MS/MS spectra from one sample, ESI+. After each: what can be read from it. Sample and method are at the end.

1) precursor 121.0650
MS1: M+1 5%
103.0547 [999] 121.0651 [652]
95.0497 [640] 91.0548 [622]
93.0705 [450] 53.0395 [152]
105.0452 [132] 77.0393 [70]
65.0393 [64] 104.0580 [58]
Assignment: Ion formula C8H9O+; adduct and structure open. Possibly formed in the source. RT = 702 s Collision energy 55.
Annotated peaks: m/z 53.0395 C4H5+ | m/z 65.0393 C5H5+ | m/z 77.0393 C6H5+ | m/z 91.0548 C7H7+ | m/z 93.0705 C7H9+ | m/z 95.0497 C6H7O+ | m/z 103.0547 C8H7+ | m/z 121.0651 precursor

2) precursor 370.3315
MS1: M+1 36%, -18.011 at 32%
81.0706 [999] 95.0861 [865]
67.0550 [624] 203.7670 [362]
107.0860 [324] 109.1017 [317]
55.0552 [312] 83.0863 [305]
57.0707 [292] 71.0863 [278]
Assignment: Ion formula C22H44NO3+; adduct and structure open. RT = 702 s Collision energy 55.
Annotated peaks: m/z 55.0552 C4H7+ | m/z 57.0707 C4H9+ | m/z 67.0550 C5H7+ | m/z 71.0863 C5H11+ | m/z 81.0706 C6H9+ | m/z 83.0863 C6H11+ | m/z 95.0861 C7H11+ | m/z 107.0860 C8H11+ | m/z 109.1017 C8H13+

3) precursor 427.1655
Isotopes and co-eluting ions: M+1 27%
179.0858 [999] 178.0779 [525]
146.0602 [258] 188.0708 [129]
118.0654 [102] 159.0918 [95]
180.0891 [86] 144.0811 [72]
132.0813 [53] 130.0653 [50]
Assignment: Level 2: C26H22N2O4 | [M+H]+ | O=C(NC(Cc1c[nH]c2ccccc12)C(=O)O)OCC1c2ccccc2-c2ccccc21 A positional isomer or stereoisomer could give the same spectrum. RT = 701 s Collision energy 55.
Annotated peaks: m/z 118.0654 C8H8N+ (piece *c1c[nH]c2ccccc12) | m/z 130.0653 C9H8N+ indolylmethyl (quinolinium) | m/z 132.0813 C9H10N+ (piece *Cc1c[nH]c2ccccc12) | m/z 144.0811 C10H10N+ | m/z 146.0602 C9H8NO+ | m/z 159.0918 C10H11N2+ tryptophan immonium | m/z 178.0779 C14H10+• | m/z 179.0858 C14H11+ (piece *CC1c2ccccc2-c2ccccc21) | m/z 188.0708 C11H10NO2+ (piece *C(Cc1c[nH]c2ccccc12)C(=O)O)

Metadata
Source: Bacteroides thetaiotaomicron
Mass spectrometer: Thermo Q-Exactive HF
Sample metadata: material: microbial cells; strain: ATCC 29148; time: 24 h; method: Fmoc-derivatization-LC-HRMS; treatment: 13C-labelled inulin tracer
Data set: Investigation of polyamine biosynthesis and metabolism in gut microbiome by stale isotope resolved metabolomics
